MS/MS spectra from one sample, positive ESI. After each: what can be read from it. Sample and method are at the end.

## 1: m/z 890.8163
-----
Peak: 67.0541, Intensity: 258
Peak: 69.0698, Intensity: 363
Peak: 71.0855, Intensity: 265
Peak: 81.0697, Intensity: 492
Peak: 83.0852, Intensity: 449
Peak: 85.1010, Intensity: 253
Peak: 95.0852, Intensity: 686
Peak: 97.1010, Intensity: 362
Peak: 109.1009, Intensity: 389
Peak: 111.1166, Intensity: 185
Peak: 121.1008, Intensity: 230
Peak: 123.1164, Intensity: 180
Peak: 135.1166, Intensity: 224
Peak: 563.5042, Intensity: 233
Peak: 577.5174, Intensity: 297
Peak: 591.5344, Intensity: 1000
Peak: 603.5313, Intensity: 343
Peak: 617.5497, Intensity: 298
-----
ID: Ion formula C56H108NO6+; adduct and structure open. Likely class: Glycerolipids. (p = 1.00). RT = 1587 s Collision energy 30.
Peak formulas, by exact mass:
  67.0541 C5H7+
  69.0698 C5H9+
  71.0855 C5H11+
  81.0697 C6H9+
  83.0852 C6H11+
  85.1010 C6H13+
  95.0852 C7H11+
  97.1010 C7H13+
  109.1009 C8H13+
  111.1166 C8H15+
  121.1008 C9H13+
  123.1164 C9H15+
  135.1166 C10H15+
  577.5174 C37H69O4+
  591.5344 C38H71O4+
  603.5313 C39H71O4+
  617.5497 C40H73O4+

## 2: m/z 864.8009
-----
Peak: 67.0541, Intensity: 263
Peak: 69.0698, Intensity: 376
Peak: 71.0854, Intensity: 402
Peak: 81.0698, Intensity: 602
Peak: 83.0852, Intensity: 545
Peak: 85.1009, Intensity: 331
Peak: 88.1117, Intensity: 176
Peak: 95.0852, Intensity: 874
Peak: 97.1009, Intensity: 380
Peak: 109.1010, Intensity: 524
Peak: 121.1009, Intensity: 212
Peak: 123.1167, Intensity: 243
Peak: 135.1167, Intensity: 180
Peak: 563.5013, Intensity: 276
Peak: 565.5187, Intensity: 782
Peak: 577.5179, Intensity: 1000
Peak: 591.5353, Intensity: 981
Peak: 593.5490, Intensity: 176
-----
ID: Ion formula C54H106NO6+; adduct and structure open. Likely class: Glycerolipids. (p = 1.00). RT = 1588 s Collision energy 30.
Peak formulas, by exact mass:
  67.0541 C5H7+
  69.0698 C5H9+
  71.0854 C5H11+
  81.0698 C6H9+
  83.0852 C6H11+
  85.1009 C6H13+
  95.0852 C7H11+
  97.1009 C7H13+
  109.1010 C8H13+
  121.1009 C9H13+
  123.1167 C9H15+
  135.1167 C10H15+
  563.5013 C36H67O4+
  565.5187 C36H69O4+
  577.5179 C37H69O4+
  591.5353 C38H71O4+
  593.5490 C38H73O4+

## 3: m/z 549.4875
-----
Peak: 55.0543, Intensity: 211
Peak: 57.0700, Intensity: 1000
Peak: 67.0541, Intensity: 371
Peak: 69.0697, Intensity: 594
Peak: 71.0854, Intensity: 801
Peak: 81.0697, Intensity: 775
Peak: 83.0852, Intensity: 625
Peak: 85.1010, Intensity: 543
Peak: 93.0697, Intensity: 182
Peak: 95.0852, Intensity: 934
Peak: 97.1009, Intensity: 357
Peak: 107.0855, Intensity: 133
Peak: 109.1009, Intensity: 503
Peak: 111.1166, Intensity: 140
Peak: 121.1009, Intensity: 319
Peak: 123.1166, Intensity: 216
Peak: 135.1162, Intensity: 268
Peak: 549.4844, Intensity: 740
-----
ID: Ion formula C35H65O4+; adduct and structure open. Likely class: Glycerolipids. (p = 1.00). RT = 1588 s Collision energy 30.
Peak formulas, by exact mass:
  55.0543 C4H7+
  57.0700 C4H9+
  67.0541 C5H7+
  69.0697 C5H9+
  71.0854 C5H11+
  81.0697 C6H9+
  83.0852 C6H11+
  85.1010 C6H13+
  93.0697 C7H9+
  95.0852 C7H11+
  97.1009 C7H13+
  107.0855 C8H11+
  109.1009 C8H13+
  111.1166 C8H15+
  121.1009 C9H13+
  123.1166 C9H15+
  135.1162 C10H15+
  549.4844 precursor

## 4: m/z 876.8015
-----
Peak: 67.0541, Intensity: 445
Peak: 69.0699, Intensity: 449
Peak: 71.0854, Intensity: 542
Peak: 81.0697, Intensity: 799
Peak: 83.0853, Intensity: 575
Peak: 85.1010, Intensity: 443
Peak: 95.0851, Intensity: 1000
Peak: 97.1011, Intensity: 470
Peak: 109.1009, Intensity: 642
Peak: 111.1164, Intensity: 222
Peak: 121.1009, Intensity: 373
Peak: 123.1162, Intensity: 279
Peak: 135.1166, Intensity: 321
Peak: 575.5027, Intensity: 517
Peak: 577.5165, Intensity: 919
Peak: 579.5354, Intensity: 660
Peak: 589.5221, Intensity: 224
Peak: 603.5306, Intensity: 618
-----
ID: Lipid: TG 52:2 (C55H102O6, [M+NH4]+). Sum composition; the individual chains are not resolved. RT = 1591 s Collision energy 30.
Peak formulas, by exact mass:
  67.0541 C5H7+
  69.0699 C5H9+
  71.0854 C5H11+
  81.0697 C6H9+
  83.0853 C6H11+
  85.1010 C6H13+
  95.0851 C7H11+
  97.1011 C7H13+
  109.1009 C8H13+
  111.1164 C8H15+
  121.1009 C9H13+
  123.1162 C9H15+
  135.1166 C10H15+
  575.5027 C37H67O4+
  577.5165 C37H69O4+
  579.5354 C37H71O4+

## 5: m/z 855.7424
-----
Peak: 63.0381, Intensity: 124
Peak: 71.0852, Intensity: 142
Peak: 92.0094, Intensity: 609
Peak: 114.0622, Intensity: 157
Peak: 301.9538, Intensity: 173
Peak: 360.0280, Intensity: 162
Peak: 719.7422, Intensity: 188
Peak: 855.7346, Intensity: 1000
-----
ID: No annotation. RT = 1591 s Collision energy 30.

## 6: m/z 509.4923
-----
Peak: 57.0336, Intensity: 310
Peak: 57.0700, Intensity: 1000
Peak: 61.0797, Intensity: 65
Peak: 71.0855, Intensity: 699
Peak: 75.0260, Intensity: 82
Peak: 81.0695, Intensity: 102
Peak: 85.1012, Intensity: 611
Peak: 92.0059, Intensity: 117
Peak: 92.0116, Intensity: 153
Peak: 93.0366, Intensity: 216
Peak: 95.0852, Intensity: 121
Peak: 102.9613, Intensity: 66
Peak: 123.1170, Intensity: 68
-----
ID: Tentative composition C33H65O3+. (p = 0.80). RT = 1591 s Collision energy 30.
Peak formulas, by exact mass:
  57.0336 C3H5O+
  57.0700 C4H9+
  71.0855 C5H11+
  81.0695 C6H9+
  85.1012 C6H13+
  95.0852 C7H11+
  123.1170 C9H15+

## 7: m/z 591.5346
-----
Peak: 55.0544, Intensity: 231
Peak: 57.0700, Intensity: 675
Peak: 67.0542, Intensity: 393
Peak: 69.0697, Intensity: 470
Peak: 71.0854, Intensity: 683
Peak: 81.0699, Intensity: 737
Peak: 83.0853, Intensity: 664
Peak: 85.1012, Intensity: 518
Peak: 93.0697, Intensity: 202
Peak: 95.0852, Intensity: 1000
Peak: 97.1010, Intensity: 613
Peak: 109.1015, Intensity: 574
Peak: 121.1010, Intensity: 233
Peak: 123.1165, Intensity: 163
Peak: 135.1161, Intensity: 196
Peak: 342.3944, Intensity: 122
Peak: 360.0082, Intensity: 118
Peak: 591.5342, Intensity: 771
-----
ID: Ion formula C38H71O4+; adduct and structure open. Likely class: Glycerolipids. (p = 1.00). RT = 1591 s Collision energy 30.
Peak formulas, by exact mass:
  55.0544 C4H7+
  57.0700 C4H9+
  67.0542 C5H7+
  69.0697 C5H9+
  71.0854 C5H11+
  81.0699 C6H9+
  83.0853 C6H11+
  85.1012 C6H13+
  93.0697 C7H9+
  95.0852 C7H11+
  97.1010 C7H13+
  109.1015 C8H13+
  121.1010 C9H13+
  123.1165 C9H15+
  135.1161 C10H15+
  591.5342 precursor

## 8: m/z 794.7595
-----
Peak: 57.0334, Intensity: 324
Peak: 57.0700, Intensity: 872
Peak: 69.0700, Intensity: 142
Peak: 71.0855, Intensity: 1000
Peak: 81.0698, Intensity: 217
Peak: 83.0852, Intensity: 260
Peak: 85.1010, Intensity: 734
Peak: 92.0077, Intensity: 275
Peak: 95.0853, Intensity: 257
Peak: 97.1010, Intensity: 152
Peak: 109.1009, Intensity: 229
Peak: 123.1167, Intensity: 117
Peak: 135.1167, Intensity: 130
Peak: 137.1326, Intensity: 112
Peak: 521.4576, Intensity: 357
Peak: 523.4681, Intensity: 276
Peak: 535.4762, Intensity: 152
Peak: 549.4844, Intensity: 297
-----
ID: Likely formula C50H96O5 ([M+NH4]+, ion C50H100NO5+). Likely class: Glycerolipids. (p = 0.96). RT = 1592 s Collision energy 30.
Peak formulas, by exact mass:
  57.0334 C3H5O+
  57.0700 C4H9+
  69.0700 C5H9+
  71.0855 C5H11+
  81.0698 C6H9+
  83.0852 C6H11+
  85.1010 C6H13+
  95.0853 C7H11+
  97.1010 C7H13+
  109.1009 C8H13+
  123.1167 C9H15+
  135.1167 C10H15+
  137.1326 C10H17+

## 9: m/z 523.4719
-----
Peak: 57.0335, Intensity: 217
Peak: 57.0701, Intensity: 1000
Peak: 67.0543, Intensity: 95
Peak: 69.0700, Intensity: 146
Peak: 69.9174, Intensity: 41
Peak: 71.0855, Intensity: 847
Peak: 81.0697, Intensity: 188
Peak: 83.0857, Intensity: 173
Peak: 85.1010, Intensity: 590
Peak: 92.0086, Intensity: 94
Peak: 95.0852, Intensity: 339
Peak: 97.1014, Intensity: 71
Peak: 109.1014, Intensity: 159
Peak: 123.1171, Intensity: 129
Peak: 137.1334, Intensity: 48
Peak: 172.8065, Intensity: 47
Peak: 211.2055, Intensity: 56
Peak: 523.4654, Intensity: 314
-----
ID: Ion formula C33H63O4+; adduct and structure open. Likely class: Glycerolipids. (p = 1.00). RT = 1592 s Collision energy 30.
Peak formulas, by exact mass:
  57.0335 C3H5O+
  57.0701 C4H9+
  67.0543 C5H7+
  69.0700 C5H9+
  71.0855 C5H11+
  81.0697 C6H9+
  83.0857 C6H11+
  85.1010 C6H13+
  95.0852 C7H11+
  97.1014 C7H13+
  109.1014 C8H13+
  123.1171 C9H15+
  211.2055 C14H27O+
  523.4654 precursor

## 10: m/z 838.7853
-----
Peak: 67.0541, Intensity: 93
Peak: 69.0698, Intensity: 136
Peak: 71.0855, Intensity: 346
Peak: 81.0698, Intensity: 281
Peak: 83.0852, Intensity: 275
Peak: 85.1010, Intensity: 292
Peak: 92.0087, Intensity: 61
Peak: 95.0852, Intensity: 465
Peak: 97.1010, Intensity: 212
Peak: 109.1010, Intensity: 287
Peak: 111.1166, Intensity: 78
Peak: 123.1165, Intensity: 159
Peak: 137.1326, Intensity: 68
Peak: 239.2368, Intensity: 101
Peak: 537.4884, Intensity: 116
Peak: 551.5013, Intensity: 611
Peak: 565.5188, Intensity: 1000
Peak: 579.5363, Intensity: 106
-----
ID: Level 3: TG 49:0 | C52H100O6 | [M+NH4]+. Sum composition; the individual chains are not resolved. RT = 1593 s Collision energy 30.
Peak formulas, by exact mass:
  67.0541 C5H7+
  69.0698 C5H9+
  71.0855 C5H11+
  81.0698 C6H9+
  83.0852 C6H11+
  85.1010 C6H13+
  95.0852 C7H11+
  97.1010 C7H13+
  109.1010 C8H13+
  111.1166 C8H15+
  123.1165 C9H15+
  137.1326 C10H17+
  239.2368 C16H31O+
  537.4884 C34H65O4+
  551.5013 C35H67O4+
  565.5188 C36H69O4+

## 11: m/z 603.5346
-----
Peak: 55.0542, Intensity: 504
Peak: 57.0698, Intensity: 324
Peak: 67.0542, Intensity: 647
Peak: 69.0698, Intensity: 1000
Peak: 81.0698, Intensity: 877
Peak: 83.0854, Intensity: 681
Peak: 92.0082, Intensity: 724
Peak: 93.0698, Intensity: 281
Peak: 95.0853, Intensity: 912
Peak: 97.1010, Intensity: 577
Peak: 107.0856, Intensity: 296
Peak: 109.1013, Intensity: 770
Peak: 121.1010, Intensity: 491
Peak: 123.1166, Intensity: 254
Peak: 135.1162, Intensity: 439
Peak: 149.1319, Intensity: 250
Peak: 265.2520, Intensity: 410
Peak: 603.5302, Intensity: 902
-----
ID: Likely formula C39H72O5 ([M+H-H2O]+, ion C39H71O4+). Likely class: Glycerolipids. (p = 0.92). RT = 1594 s Collision energy 30.
Peak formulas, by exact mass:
  55.0542 C4H7+
  57.0698 C4H9+
  67.0542 C5H7+
  69.0698 C5H9+
  81.0698 C6H9+
  83.0854 C6H11+
  93.0698 C7H9+
  95.0853 C7H11+
  97.1010 C7H13+
  107.0856 C8H11+
  109.1013 C8H13+
  121.1010 C9H13+
  123.1166 C9H15+
  135.1162 C10H15+
  149.1319 C11H17+
  265.2520 C18H33O+
  603.5302 precursor

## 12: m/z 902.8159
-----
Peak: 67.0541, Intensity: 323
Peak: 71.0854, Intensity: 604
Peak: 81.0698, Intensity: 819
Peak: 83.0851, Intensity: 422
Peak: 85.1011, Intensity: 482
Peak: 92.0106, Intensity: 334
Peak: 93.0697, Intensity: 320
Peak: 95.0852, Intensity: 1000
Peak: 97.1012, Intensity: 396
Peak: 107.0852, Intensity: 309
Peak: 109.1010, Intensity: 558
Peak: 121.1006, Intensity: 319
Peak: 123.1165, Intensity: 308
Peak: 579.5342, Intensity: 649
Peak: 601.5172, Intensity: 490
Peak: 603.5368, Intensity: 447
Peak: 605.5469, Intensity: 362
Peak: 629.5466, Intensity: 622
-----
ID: Level 3: TG 54:3 | C57H104O6 | [M+NH4]+. Only the total of carbons and double bonds is known. RT = 1594 s Collision energy 30.
Peak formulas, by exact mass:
  67.0541 C5H7+
  71.0854 C5H11+
  81.0698 C6H9+
  83.0851 C6H11+
  85.1011 C6H13+
  93.0697 C7H9+
  95.0852 C7H11+
  97.1012 C7H13+
  107.0852 C8H11+
  109.1010 C8H13+
  121.1006 C9H13+
  123.1165 C9H15+
  579.5342 C37H71O4+
  601.5172 C39H69O4+
  605.5469 C39H73O4+

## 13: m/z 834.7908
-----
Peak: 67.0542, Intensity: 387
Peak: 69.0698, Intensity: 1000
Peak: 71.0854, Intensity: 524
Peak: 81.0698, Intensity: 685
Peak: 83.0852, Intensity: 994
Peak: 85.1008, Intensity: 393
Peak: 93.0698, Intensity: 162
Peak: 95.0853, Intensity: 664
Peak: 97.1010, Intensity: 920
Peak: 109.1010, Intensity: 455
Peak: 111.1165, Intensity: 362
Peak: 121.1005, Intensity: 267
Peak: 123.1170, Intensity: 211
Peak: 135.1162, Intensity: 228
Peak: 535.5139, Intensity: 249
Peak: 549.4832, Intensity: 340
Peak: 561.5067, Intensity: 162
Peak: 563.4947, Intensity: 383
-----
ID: Likely formula C53H100O5 ([M+NH4]+, ion C53H104NO5+). Likely class: Glycerolipids. (p = 0.94). RT = 1594 s Collision energy 30.
Peak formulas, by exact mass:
  67.0542 C5H7+
  69.0698 C5H9+
  71.0854 C5H11+
  81.0698 C6H9+
  83.0852 C6H11+
  85.1008 C6H13+
  93.0698 C7H9+
  95.0853 C7H11+
  97.1010 C7H13+
  109.1010 C8H13+
  111.1165 C8H15+
  121.1005 C9H13+
  123.1170 C9H15+
  135.1162 C10H15+

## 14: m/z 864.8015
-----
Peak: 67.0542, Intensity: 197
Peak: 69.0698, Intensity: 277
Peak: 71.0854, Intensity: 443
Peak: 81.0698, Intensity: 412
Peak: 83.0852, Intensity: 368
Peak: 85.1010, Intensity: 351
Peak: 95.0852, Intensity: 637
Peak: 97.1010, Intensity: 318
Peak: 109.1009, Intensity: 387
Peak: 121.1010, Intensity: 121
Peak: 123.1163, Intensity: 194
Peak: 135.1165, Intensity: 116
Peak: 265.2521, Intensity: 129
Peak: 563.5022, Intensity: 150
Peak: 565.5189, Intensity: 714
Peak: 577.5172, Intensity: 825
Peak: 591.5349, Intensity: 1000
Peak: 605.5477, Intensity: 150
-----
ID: [M+NH4]+ of TG 51:1, C54H102O6 (rule-based lipid annotation). RT = 1595 s Collision energy 30.
Peak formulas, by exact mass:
  67.0542 C5H7+
  69.0698 C5H9+
  71.0854 C5H11+
  81.0698 C6H9+
  83.0852 C6H11+
  85.1010 C6H13+
  95.0852 C7H11+
  97.1010 C7H13+
  109.1009 C8H13+
  121.1010 C9H13+
  123.1163 C9H15+
  135.1165 C10H15+
  265.2521 C18H33O+
  563.5022 C36H67O4+
  565.5189 C36H69O4+
  577.5172 C37H69O4+
  591.5349 C38H71O4+
  605.5477 C39H73O4+

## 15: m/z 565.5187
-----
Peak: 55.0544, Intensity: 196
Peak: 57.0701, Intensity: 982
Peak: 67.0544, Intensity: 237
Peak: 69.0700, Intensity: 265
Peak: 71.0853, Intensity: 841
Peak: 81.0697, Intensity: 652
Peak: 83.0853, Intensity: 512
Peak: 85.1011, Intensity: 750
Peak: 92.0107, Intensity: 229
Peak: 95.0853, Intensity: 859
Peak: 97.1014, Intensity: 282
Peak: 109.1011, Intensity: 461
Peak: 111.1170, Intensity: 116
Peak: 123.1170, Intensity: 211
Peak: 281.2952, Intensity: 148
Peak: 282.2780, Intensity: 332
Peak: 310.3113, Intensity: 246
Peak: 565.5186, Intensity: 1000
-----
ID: Ion formula C36H69O4+; adduct and structure open. Likely class: Glycerolipids. (p = 0.93). RT = 1595 s Collision energy 30.
Peak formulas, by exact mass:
  55.0544 C4H7+
  57.0701 C4H9+
  67.0544 C5H7+
  69.0700 C5H9+
  71.0853 C5H11+
  81.0697 C6H9+
  83.0853 C6H11+
  85.1011 C6H13+
  95.0853 C7H11+
  97.1014 C7H13+
  109.1011 C8H13+
  111.1170 C8H15+
  123.1170 C9H15+
  565.5186 precursor

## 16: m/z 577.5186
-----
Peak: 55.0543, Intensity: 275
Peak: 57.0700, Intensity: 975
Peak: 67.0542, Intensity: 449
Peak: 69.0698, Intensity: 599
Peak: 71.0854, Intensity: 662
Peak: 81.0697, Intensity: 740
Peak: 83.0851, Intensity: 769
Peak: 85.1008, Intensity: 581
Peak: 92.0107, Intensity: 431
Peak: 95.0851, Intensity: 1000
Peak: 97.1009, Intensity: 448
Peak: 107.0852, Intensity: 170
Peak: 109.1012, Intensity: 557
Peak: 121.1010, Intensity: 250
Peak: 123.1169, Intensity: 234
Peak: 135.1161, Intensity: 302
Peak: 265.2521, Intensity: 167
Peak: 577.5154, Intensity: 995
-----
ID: Ion formula C37H69O4+; adduct and structure open. Likely class: Glycerolipids. (p = 1.00). RT = 1596 s Collision energy 30.
Peak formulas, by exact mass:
  55.0543 C4H7+
  57.0700 C4H9+
  67.0542 C5H7+
  69.0698 C5H9+
  71.0854 C5H11+
  81.0697 C6H9+
  83.0851 C6H11+
  85.1008 C6H13+
  95.0851 C7H11+
  97.1009 C7H13+
  107.0852 C8H11+
  109.1012 C8H13+
  121.1010 C9H13+
  123.1169 C9H15+
  135.1161 C10H15+
  265.2521 C18H33O+
  577.5154 precursor

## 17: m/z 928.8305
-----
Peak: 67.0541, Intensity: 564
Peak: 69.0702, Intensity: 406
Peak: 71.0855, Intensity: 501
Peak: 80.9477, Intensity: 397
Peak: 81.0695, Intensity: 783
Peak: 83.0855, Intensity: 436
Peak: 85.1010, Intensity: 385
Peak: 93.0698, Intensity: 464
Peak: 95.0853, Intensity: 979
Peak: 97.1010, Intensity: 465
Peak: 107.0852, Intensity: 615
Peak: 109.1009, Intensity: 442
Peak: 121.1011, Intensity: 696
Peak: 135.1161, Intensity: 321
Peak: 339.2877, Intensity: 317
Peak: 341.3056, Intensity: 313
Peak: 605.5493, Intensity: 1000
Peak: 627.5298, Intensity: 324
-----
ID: Likely formula C59H106O6 ([M+NH4]+, ion C59H110NO6+). Likely class: Glycerolipids. (p = 0.95). RT = 1596 s Collision energy 30.
Peak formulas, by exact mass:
  67.0541 C5H7+
  69.0702 C5H9+
  71.0855 C5H11+
  81.0695 C6H9+
  83.0855 C6H11+
  85.1010 C6H13+
  93.0698 C7H9+
  95.0853 C7H11+
  97.1010 C7H13+
  107.0852 C8H11+
  109.1009 C8H13+
  121.1011 C9H13+
  135.1161 C10H15+
  339.2877 C21H39O3+
  605.5493 C39H73O4+

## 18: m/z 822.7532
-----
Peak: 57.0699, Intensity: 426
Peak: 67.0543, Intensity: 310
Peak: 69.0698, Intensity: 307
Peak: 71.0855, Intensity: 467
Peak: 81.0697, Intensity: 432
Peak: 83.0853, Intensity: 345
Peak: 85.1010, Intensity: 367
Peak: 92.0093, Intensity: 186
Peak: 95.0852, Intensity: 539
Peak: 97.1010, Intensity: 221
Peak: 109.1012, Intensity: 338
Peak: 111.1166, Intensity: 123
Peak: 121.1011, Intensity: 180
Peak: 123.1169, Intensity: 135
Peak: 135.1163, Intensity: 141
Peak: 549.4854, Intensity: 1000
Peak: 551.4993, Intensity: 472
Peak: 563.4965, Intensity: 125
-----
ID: Lipid: TG 48:1 (C51H96O6, [M+NH4]+). RT = 1597 s Collision energy 30.
Peak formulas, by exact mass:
  57.0699 C4H9+
  67.0543 C5H7+
  69.0698 C5H9+
  71.0855 C5H11+
  81.0697 C6H9+
  83.0853 C6H11+
  85.1010 C6H13+
  95.0852 C7H11+
  97.1010 C7H13+
  109.1012 C8H13+
  111.1166 C8H15+
  121.1011 C9H13+
  123.1169 C9H15+
  135.1163 C10H15+
  549.4854 C35H65O4+

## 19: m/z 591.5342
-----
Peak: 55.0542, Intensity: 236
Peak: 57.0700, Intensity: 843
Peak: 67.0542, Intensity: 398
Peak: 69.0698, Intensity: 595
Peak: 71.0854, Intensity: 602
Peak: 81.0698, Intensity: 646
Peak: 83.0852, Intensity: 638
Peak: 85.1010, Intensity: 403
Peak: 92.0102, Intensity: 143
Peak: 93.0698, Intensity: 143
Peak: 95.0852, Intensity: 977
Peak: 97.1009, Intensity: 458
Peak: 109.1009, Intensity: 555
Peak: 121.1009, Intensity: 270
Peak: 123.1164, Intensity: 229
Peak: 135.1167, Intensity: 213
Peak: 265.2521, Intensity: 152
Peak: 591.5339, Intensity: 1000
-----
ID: Ion formula C38H71O4+; adduct and structure open. Likely class: Glycerolipids. (p = 1.00). RT = 1598 s Collision energy 30.
Peak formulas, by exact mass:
  55.0542 C4H7+
  57.0700 C4H9+
  67.0542 C5H7+
  69.0698 C5H9+
  71.0854 C5H11+
  81.0698 C6H9+
  83.0852 C6H11+
  85.1010 C6H13+
  93.0698 C7H9+
  95.0852 C7H11+
  97.1009 C7H13+
  109.1009 C8H13+
  121.1009 C9H13+
  123.1164 C9H15+
  135.1167 C10H15+
  265.2521 C18H33O+
  591.5339 precursor

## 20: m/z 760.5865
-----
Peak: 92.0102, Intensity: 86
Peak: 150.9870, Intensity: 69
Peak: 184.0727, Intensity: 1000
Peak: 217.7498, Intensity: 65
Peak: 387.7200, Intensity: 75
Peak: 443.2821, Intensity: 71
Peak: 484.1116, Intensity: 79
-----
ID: [M+H]+ of PC 34:1, C42H82NO8P (rule-based lipid annotation). Sum composition; the individual chains are not resolved. RT = 1598 s Collision energy 30.
Peak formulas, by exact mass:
  184.0727 C5H15NO4P+

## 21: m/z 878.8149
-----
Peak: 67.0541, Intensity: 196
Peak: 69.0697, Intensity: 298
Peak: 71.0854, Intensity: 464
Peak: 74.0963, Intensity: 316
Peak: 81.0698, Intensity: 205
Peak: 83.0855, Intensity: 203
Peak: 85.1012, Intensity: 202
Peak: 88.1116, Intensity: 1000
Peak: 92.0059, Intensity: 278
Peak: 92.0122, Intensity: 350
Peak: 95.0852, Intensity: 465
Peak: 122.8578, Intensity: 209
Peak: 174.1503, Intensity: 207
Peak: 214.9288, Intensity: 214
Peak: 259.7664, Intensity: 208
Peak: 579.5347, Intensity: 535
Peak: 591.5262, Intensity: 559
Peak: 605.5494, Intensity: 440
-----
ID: Ion formula C55H108NO6+; adduct and structure open. Likely class: Glycerolipids. (p = 1.00). RT = 1599 s Collision energy 30.
Peak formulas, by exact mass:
  67.0541 C5H7+
  69.0697 C5H9+
  71.0854 C5H11+
  81.0698 C6H9+
  83.0855 C6H11+
  85.1012 C6H13+
  95.0852 C7H11+
  579.5347 C37H71O4+
  605.5494 C39H73O4+

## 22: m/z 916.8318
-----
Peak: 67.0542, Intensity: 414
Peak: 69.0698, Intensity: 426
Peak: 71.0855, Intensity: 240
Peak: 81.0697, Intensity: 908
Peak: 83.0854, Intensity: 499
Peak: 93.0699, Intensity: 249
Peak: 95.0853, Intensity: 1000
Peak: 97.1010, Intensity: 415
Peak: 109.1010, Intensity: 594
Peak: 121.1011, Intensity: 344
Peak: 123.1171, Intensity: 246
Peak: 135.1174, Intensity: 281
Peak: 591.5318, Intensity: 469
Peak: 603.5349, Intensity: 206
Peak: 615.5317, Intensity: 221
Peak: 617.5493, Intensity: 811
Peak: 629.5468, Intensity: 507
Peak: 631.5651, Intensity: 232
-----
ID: Ion formula C58H110NO6+; adduct and structure open. Likely class: Glycerolipids. (p = 1.00). RT = 1599 s Collision energy 30.
Peak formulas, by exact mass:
  67.0542 C5H7+
  69.0698 C5H9+
  71.0855 C5H11+
  81.0697 C6H9+
  83.0854 C6H11+
  93.0699 C7H9+
  95.0853 C7H11+
  97.1010 C7H13+
  109.1010 C8H13+
  121.1011 C9H13+
  123.1171 C9H15+
  135.1174 C10H15+
  591.5318 C38H71O4+
  603.5349 C39H71O4+
  615.5317 C40H71O4+
  617.5493 C40H73O4+
  629.5468 C41H73O4+
  631.5651 C41H75O4+

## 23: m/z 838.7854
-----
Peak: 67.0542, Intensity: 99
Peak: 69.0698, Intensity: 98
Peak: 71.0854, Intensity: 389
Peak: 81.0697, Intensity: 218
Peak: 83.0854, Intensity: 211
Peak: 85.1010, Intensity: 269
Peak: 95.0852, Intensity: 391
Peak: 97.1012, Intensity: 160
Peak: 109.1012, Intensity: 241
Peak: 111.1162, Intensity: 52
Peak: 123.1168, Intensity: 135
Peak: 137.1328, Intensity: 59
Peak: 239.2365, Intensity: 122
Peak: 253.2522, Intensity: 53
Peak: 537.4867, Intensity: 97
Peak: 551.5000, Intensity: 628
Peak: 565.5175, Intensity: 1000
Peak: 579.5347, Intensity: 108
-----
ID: Lipid: TG 49:0 (C52H100O6, [M+NH4]+). RT = 1600 s Collision energy 30.
Peak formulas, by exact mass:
  67.0542 C5H7+
  69.0698 C5H9+
  71.0854 C5H11+
  81.0697 C6H9+
  83.0854 C6H11+
  85.1010 C6H13+
  95.0852 C7H11+
  97.1012 C7H13+
  109.1012 C8H13+
  111.1162 C8H15+
  123.1168 C9H15+
  137.1328 C10H17+
  239.2365 C16H31O+
  253.2522 C17H33O+
  537.4867 C34H65O4+
  565.5175 C36H69O4+
  579.5347 C37H71O4+

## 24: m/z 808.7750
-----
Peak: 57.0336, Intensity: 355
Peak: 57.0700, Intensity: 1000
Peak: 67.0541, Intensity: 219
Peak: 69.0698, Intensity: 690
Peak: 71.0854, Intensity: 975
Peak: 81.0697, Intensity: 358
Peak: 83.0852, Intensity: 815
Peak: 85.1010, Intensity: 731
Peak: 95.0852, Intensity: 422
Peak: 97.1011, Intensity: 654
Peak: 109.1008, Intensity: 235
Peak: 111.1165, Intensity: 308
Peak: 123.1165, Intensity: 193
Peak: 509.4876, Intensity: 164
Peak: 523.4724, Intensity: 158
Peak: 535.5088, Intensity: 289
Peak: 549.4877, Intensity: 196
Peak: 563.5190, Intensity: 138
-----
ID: Likely formula C51H98O5 ([M+NH4]+, ion C51H102NO5+). Likely class: Glycerolipids. (p = 0.95). RT = 1600 s Collision energy 30.
Peak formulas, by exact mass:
  57.0336 C3H5O+
  57.0700 C4H9+
  67.0541 C5H7+
  69.0698 C5H9+
  71.0854 C5H11+
  81.0697 C6H9+
  83.0852 C6H11+
  85.1010 C6H13+
  95.0852 C7H11+
  97.1011 C7H13+
  109.1008 C8H13+
  111.1165 C8H15+
  123.1165 C9H15+
  523.4724 C33H63O4+
  535.5088 C35H67O3+

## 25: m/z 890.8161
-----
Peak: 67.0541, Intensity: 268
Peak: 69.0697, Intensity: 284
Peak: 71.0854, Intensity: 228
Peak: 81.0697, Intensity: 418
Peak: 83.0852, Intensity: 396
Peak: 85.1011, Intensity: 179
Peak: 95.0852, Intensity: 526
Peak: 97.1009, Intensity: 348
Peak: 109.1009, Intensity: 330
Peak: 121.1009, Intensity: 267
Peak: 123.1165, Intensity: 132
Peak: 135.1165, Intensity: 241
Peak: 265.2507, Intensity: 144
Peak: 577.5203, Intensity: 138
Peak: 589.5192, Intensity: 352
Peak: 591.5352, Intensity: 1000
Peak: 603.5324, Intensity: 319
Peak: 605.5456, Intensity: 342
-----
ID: Level 3: TG 53:2 | C56H104O6 | [M+NH4]+. Sum composition; the individual chains are not resolved. RT = 1601 s Collision energy 30.
Peak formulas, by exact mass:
  67.0541 C5H7+
  69.0697 C5H9+
  71.0854 C5H11+
  81.0697 C6H9+
  83.0852 C6H11+
  85.1011 C6H13+
  95.0852 C7H11+
  97.1009 C7H13+
  109.1009 C8H13+
  121.1009 C9H13+
  123.1165 C9H15+
  135.1165 C10H15+
  589.5192 C38H69O4+
  591.5352 C38H71O4+
  603.5324 C39H71O4+

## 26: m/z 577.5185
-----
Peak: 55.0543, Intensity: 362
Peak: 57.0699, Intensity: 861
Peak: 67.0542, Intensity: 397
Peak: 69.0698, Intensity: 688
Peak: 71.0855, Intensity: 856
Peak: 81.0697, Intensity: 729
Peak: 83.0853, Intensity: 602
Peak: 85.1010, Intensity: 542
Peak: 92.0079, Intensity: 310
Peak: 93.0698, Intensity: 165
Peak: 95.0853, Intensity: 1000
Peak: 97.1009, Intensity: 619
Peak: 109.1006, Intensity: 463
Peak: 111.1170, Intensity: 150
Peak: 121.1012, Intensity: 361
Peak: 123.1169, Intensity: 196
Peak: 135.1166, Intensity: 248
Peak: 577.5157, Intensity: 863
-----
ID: Ion formula C37H69O4+; adduct and structure open. Likely class: Glycerolipids. (p = 1.00). RT = 1603 s Collision energy 30.
Peak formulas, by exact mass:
  55.0543 C4H7+
  57.0699 C4H9+
  67.0542 C5H7+
  69.0698 C5H9+
  71.0855 C5H11+
  81.0697 C6H9+
  83.0853 C6H11+
  85.1010 C6H13+
  93.0698 C7H9+
  95.0853 C7H11+
  97.1009 C7H13+
  109.1006 C8H13+
  111.1170 C8H15+
  121.1012 C9H13+
  123.1169 C9H15+
  135.1166 C10H15+
  577.5157 precursor

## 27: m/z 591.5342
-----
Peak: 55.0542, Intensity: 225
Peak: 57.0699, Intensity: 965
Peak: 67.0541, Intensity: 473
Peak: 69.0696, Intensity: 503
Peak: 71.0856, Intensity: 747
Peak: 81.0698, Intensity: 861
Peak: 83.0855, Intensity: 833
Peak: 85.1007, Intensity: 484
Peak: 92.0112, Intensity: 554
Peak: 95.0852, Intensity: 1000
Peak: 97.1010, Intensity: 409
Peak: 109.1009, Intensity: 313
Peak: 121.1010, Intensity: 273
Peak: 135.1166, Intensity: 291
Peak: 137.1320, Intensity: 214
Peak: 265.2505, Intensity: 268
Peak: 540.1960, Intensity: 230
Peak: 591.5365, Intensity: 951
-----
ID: Ion formula C38H71O4+; adduct and structure open. Likely class: Glycerolipids. (p = 1.00). RT = 1604 s Collision energy 30.
Peak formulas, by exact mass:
  55.0542 C4H7+
  57.0699 C4H9+
  67.0541 C5H7+
  69.0696 C5H9+
  71.0856 C5H11+
  81.0698 C6H9+
  83.0855 C6H11+
  85.1007 C6H13+
  95.0852 C7H11+
  97.1010 C7H13+
  109.1009 C8H13+
  121.1010 C9H13+
  135.1166 C10H15+
  137.1320 C10H17+
  591.5365 precursor

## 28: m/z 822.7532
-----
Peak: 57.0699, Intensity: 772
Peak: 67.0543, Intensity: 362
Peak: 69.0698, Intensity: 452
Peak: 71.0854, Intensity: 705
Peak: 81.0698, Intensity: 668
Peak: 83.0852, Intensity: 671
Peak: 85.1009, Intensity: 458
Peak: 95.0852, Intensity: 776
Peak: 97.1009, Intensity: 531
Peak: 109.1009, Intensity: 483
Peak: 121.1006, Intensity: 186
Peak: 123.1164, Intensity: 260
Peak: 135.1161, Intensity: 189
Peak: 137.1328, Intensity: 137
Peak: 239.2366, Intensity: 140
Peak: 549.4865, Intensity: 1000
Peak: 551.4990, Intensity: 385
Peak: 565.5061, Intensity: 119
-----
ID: triacylglycerol; TG 48:1; C51H96O6; [M+NH4]+. Only the total of carbons and double bonds is known. RT = 1605 s Collision energy 30.
Peak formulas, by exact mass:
  57.0699 C4H9+
  67.0543 C5H7+
  69.0698 C5H9+
  71.0854 C5H11+
  81.0698 C6H9+
  83.0852 C6H11+
  85.1009 C6H13+
  95.0852 C7H11+
  97.1009 C7H13+
  109.1009 C8H13+
  121.1006 C9H13+
  123.1164 C9H15+
  135.1161 C10H15+
  137.1328 C10H17+
  239.2366 C16H31O+
  549.4865 C35H65O4+

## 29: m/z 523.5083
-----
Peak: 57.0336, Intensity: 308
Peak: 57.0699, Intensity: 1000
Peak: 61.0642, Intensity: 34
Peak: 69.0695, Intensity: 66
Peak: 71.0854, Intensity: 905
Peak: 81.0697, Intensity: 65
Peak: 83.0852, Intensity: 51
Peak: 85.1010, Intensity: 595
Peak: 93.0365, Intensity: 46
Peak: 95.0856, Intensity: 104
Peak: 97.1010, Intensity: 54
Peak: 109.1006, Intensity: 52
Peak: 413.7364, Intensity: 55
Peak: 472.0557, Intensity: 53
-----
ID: Tentative composition C34H67O3+. (p = 0.62). RT = 1605 s Collision energy 30.
Peak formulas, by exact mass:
  57.0336 C3H5O+
  57.0699 C4H9+
  69.0695 C5H9+
  71.0854 C5H11+
  81.0697 C6H9+
  83.0852 C6H11+
  85.1010 C6H13+
  95.0856 C7H11+
  97.1010 C7H13+
  109.1006 C8H13+

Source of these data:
Species: Mus musculus
MS platform: Thermo Q Exactive Orbitrap
Preparation in this study: Modified Folch extraction (methanol/chloroform/water 5:5:2) with internal standards; UHPLC on Accucore C30 column, Q Exactive Orbitrap, positive mode, full MS 200-2000 m/z with data-dependent MS2.
Sample metadata: genotype: wild type; dose: 100 uM; strain: 3T3-L1; treatment: odd-chain fatty acid mix (FA 15:0, FA 17:0); time: 96 h; material: differentiated adipocytes (cultured cells)
Dataset: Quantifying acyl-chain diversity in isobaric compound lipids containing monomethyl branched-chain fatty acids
